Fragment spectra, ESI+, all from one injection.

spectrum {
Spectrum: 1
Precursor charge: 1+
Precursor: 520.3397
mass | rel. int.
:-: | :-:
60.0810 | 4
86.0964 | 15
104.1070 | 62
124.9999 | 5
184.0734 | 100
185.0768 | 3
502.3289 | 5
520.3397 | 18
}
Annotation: Level 3: LPC 18:2 | C26H50NO7P | [M+H]+. RT 6.3 min.

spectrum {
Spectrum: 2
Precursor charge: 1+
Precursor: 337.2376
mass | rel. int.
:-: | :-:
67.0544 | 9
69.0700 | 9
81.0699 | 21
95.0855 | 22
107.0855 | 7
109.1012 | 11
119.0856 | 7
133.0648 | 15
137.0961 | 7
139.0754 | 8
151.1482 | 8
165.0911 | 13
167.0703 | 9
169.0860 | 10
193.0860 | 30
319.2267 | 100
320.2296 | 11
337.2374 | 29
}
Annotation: Fragment formulas: 319.2267 C20H31O3+, 193.0860 C11H13O3+, 165.0911 C10H13O2+, 133.0648 C9H9O+, 95.0855 C7H11+, 81.0699 C6H9+. Ion formula C20H33O4+; adduct and structure open. RT 6.4 min.

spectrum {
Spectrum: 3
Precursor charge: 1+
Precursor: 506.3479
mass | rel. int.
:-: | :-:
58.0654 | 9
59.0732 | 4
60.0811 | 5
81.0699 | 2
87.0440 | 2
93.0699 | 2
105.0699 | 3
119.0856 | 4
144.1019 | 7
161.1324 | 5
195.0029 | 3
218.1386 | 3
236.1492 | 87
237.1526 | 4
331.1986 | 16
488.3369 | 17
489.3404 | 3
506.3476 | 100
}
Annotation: [M+H]+ of LDGTS 19:5, C29H47NO6 (rule-based lipid annotation). Double-bond position and branching are not determined. RT 6.4 min.

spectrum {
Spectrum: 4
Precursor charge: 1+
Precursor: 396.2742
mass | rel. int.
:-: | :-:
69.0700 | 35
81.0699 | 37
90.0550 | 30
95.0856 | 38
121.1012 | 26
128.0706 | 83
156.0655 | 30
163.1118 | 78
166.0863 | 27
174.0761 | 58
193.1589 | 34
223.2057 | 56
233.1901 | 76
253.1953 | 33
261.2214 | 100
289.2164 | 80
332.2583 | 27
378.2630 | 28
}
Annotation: Ion formula C22H38NO5+; adduct and structure open. RT 6.4 min.

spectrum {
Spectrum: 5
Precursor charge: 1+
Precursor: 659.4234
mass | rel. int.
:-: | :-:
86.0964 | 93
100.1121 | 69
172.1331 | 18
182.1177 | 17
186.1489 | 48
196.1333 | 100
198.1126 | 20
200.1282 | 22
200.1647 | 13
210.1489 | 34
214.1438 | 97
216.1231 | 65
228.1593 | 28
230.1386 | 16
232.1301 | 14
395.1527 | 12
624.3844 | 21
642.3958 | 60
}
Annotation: C32H59N4O10+; most likely C32H55N3O10 as [M+NH4]+. No structure assigned. Likely class: Peptidomimetics. RT 6.4 min.

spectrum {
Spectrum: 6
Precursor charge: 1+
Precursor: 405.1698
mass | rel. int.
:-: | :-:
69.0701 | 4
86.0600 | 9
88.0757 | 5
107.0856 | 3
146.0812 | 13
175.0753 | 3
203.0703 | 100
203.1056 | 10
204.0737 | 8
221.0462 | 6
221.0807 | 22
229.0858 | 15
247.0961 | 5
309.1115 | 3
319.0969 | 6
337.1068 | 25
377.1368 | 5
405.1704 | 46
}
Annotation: Fragment formulas: 377.1368 C23H21O5+, 337.1068 C20H17O5+, 319.0969 C20H15O4+, 229.0858 C14H13O3+, 221.0807 C12H13O4+, 203.0703 C12H11O3+. Ion formula C25H25O5+; adduct and structure open. RT 6.4 min.

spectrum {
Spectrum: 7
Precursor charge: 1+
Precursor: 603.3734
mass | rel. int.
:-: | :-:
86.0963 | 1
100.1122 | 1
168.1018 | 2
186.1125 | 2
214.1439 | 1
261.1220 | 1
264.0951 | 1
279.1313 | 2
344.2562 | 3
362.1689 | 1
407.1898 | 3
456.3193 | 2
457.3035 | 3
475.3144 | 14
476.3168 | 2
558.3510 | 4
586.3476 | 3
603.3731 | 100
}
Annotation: C30H52N4NaO7+; most likely C30H52N4O7 as [M+Na]+. No structure assigned. RT 6.4 min.

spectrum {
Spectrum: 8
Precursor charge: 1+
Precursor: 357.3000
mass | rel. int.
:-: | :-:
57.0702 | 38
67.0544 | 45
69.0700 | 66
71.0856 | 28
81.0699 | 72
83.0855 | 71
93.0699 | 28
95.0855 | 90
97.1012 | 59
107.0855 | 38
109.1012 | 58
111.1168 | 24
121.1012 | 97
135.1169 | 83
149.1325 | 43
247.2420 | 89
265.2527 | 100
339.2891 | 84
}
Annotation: Ion formula C21H41O4+; adduct and structure open. Likely class: Glycerolipids. RT 6.4 min.

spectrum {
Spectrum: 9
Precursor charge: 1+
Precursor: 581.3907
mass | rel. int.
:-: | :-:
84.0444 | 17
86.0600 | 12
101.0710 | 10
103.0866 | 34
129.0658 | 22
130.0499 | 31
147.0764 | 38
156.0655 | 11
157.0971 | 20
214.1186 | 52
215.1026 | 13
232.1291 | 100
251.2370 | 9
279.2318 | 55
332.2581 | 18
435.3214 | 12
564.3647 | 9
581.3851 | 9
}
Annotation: Ion formula C30H53N4O7+; adduct and structure open. RT 6.4 min.

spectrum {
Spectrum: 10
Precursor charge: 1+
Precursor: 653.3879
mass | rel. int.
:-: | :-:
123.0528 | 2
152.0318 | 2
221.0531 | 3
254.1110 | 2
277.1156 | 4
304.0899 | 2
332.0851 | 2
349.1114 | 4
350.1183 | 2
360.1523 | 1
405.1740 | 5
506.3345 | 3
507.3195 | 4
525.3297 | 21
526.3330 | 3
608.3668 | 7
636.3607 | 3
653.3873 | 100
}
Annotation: Main product ions: 608.3668 C33H51N3NaO6+, 405.1740 C17H26N4NaO6+, 349.1114 C13H18N4NaO6+, 277.1156 C12H18N2NaO4+. C34H54N4NaO7+; most likely C34H54N4O7 as [M+Na]+. No structure assigned. RT 6.4 min.

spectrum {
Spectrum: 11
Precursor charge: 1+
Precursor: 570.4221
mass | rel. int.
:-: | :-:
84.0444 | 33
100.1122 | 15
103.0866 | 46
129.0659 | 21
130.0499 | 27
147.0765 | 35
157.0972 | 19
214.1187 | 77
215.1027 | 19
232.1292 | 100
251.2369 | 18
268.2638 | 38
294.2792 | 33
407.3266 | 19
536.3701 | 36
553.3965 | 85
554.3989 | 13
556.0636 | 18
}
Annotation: Fragments: 553.3965 C29H53N4O6+, 232.1292 C9H18N3O4+, 214.1187 C9H16N3O3+. C29H56N5O6+; most likely C29H52N4O6 as [M+NH4]+. No structure assigned. Likely class: Peptidomimetics. RT 6.4 min.

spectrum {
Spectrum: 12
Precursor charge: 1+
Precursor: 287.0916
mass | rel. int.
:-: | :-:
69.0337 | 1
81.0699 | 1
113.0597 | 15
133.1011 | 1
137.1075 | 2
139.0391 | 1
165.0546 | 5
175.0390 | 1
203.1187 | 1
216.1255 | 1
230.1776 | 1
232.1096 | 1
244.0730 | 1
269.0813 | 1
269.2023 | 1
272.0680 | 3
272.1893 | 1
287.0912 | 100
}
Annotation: Ion formula probably C16H15O5+. RT 6.5 min.

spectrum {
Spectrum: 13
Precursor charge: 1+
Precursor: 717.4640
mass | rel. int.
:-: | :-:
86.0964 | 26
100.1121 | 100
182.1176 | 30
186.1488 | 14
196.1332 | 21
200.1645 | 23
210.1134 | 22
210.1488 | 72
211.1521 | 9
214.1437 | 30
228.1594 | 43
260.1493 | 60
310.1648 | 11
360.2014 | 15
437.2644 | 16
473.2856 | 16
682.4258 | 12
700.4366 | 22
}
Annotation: C35H65N4O11+; most likely C35H61N3O11 as [M+NH4]+. No structure assigned. Likely class: Peptidomimetics. RT 6.5 min.

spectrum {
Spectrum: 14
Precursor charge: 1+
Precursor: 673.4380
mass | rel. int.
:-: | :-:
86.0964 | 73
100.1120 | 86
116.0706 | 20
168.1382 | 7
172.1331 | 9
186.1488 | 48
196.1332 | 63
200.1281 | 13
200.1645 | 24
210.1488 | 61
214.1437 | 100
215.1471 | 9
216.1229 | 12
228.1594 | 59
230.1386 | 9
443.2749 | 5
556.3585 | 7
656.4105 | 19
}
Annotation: Fragment formulas: 228.1594 C12H22NO3+, 214.1437 C11H20NO3+, 210.1488 C12H20NO2+, 196.1332 C11H18NO2+, 100.1120 C6H14N+, 86.0964 C5H12N+. C33H61N4O10+; most likely C33H57N3O10 as [M+NH4]+. No structure assigned. Likely class: Peptidomimetics. RT 6.5 min.
Candidates for C33H57N3O10 [M+NH4]+, with the chance of each: 0.21 Enniatin P2, CC(C)CC1C(=O)OC(C(C)C)C(=O)N(C)C(C(C)O)C(=O)OC(C(C)C)C(=O)N(C)C(C(C)C)C(=O)OC(C(C)C)C(=O)N1C; 0.14 CCC(C)C1C(=O)OC(C(C)C)C(=O)N(C)C(C(C)CC)C(=O)OC(C(C)C)C(=O)N(C)C(CO)C(=O)OC(C(C)C)C(=O)N1C; 0.65 none of these

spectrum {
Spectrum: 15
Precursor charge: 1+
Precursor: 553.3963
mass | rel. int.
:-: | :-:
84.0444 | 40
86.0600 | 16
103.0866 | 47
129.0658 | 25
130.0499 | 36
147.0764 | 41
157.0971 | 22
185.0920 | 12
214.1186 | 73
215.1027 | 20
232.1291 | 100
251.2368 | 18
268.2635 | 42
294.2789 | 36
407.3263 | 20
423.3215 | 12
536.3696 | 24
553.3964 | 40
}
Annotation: Fragments: 268.2635 C17H34NO+, 232.1291 C9H18N3O4+, 214.1186 C9H16N3O3+, 147.0764 C5H11N2O3+, 103.0866 C4H11N2O+, 84.0444 C4H6NO+. Ion formula C29H53N4O6+; adduct and structure open. RT 6.5 min.

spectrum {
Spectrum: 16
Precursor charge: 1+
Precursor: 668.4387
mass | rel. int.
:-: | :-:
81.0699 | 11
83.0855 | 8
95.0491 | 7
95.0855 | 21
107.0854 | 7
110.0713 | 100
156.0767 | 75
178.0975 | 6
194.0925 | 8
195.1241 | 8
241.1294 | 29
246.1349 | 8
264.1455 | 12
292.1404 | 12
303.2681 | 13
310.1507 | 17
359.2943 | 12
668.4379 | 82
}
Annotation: Ion formula C37H58N5O6+; adduct and structure open. RT 6.5 min.

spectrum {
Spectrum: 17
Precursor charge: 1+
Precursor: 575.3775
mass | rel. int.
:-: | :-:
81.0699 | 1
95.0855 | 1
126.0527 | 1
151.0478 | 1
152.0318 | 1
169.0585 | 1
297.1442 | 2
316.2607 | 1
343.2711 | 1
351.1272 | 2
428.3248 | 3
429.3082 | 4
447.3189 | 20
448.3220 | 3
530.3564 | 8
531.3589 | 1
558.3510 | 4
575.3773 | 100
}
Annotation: C29H52N4NaO6+; most likely C29H52N4O6 as [M+Na]+. No structure assigned. RT 6.5 min.

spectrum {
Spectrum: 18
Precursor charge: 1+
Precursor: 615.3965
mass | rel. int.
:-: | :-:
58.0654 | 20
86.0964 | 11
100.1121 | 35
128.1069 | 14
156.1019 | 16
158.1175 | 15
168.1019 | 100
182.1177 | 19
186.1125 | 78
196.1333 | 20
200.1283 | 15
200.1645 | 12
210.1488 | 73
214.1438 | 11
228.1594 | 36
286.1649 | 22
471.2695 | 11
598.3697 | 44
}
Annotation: Assigned ions: 210.1488 C12H20NO2+, 186.1125 C9H16NO3+, 168.1019 C9H14NO2+. C30H55N4O9+; most likely C30H51N3O9 as [M+NH4]+. No structure assigned. Likely class: Peptidomimetics. RT 6.5 min.

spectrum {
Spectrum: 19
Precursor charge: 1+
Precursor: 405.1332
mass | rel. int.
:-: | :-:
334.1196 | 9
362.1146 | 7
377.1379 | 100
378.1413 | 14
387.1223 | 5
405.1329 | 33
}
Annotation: Peaks explained: 387.1223 C24H19O5+, 377.1379 C23H21O5+. Ion formula probably C24H21O6+. RT 6.5 min.

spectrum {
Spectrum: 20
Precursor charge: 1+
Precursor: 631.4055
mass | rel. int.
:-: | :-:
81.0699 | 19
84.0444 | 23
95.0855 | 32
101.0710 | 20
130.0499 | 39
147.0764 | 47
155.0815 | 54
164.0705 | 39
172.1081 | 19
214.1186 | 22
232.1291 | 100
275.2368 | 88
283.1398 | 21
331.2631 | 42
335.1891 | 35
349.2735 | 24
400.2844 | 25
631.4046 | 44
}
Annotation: Peaks explained: 275.2368 C19H31O+, 232.1291 C9H18N3O4+. C34H55N4O7+; most likely C34H54N4O7 as [M+H]+. No structure assigned. RT 6.5 min.
Candidates for C34H54N4O7 [M+H]+, with the chance of each: 0.13 C=C1NC(=O)C(C)C(CCC(C)C(=O)C=CC(C)=CCCC(C)CCCC)OC(=O)C(CCC(N)=O)NC(=O)C(C)CNC1=O (in silico); 0.87 none of these

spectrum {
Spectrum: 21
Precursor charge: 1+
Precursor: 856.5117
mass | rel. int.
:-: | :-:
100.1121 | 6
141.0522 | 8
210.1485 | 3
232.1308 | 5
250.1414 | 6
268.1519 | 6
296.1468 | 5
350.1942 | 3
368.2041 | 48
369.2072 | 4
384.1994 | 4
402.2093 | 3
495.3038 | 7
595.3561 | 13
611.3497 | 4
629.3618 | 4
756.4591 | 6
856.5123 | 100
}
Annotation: No annotation. RT 6.6 min.

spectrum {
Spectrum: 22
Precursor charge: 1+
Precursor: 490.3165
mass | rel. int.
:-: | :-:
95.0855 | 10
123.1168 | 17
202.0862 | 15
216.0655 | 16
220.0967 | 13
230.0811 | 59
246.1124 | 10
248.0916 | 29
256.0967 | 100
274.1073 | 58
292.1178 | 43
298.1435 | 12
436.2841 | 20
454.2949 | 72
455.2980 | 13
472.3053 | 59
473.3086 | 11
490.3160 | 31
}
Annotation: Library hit: CCC(C)CC(C)C=C(C)C1OC(c2c(O)c(C3(O)CCC(=O)CC3O)cn(C)c2=O)CCC1C; C28H43NO6; [M+H]+. Belongs to Prenol lipids. RT 6.6 min.

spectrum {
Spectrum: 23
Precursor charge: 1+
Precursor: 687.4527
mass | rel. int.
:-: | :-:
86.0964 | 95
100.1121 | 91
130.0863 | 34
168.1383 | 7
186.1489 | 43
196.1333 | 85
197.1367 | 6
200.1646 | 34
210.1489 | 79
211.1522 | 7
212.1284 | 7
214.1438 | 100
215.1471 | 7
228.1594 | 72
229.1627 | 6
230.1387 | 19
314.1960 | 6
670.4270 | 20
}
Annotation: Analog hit: a known compound | CCC(C)C1C(=O)OC(C(C)C)C(=O)N(C)C(C(C)C)C(=O)OC(C(C)C)C(=O)N(C)C(C(C)C)C(=O)OC(CC(C)C)C(=O)N1C | [M+NH4]+ | delta +1.9793 | +O -CH2. 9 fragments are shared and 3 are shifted. Likely C34H59N3O10, observed as [M+NH4]+. Treat the relationship as a lead only. RT 6.6 min.

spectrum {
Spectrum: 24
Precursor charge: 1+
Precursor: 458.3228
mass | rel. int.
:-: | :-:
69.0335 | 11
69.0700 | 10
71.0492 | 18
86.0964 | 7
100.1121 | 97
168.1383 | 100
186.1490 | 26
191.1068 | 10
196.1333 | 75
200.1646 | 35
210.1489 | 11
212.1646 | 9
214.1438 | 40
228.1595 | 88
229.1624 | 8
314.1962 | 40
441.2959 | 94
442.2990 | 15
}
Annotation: C23H44N3O6+; most likely C23H40N2O6 as [M+NH4]+. No structure assigned. Likely class: Peptidomimetics. RT 6.6 min.

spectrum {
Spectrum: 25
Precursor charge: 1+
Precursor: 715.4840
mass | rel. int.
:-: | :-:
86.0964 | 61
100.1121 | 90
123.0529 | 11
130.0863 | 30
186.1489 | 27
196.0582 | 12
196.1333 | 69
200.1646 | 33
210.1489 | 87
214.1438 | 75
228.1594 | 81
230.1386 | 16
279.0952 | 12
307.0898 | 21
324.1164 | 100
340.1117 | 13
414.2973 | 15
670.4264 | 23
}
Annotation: C36H67N4O10+; most likely C36H63N3O10 as [M+NH4]+. No structure assigned. Likely class: Peptidomimetics. RT 6.6 min.

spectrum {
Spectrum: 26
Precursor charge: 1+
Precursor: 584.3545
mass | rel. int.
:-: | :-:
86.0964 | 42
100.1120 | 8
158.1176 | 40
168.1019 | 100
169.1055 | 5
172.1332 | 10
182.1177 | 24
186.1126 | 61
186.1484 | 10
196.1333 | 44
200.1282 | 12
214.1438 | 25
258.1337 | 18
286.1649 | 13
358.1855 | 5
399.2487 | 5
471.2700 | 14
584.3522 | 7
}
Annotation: C29H50N3O9+; most likely C29H49N3O9 as [M+H]+. No structure assigned. Likely class: Peptidomimetics. RT 6.6 min.
Candidates for C29H49N3O9 [M+H]+, with the chance of each: 0.12 CC1OC(=O)C(C(C)C)N(C)C(=O)C(C)OC(=O)C(C(C)C)N(C)C(=O)C(C(C)C)OC(=O)C(C(C)C)N(C)C1=O; 0.88 none of these

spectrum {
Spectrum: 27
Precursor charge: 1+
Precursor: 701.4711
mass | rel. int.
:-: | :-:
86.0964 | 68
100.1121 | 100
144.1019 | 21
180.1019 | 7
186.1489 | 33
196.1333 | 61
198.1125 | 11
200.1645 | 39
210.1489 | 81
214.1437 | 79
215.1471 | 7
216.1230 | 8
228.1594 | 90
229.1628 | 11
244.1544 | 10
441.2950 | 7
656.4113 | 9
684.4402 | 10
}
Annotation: Main product ions: 228.1594 C12H22NO3+, 210.1489 C12H20NO2+, 100.1121 C6H14N+. C35H65N4O10+; most likely C35H61N3O10 as [M+NH4]+. No structure assigned. Likely class: Peptidomimetics. RT 6.6 min.

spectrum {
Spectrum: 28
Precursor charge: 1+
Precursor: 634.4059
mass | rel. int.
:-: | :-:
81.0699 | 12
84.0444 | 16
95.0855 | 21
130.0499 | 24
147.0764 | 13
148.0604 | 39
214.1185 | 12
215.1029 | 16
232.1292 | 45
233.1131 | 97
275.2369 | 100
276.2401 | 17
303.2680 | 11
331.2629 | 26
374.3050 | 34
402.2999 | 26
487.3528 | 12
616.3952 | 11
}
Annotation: C34H56N3O8+; most likely C34H55N3O8 as [M+H]+. No structure assigned. RT 6.7 min.

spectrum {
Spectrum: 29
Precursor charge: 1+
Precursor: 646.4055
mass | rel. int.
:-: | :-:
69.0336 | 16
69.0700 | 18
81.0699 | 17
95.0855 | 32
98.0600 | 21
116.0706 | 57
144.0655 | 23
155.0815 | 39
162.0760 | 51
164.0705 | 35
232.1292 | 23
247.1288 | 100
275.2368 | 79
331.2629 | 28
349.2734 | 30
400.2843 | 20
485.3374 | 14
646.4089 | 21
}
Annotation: Peaks explained: 275.2368 C19H31O+, 247.1288 C10H19N2O5+. C35H56N3O8+; most likely C35H55N3O8 as [M+H]+. No structure assigned. Likely class: Peptidomimetics. RT 6.7 min.

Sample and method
Organism or sample type: Alternaria
MS platform: Q Exactive
Material: fungal culture extract
Method: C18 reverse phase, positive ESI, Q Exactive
Extract: ethyl acetate
Time: 3 weeks
Project: Chemical and Genetic Fungal Diversity
Tags: LCMS, ALTERNARIA
Accession: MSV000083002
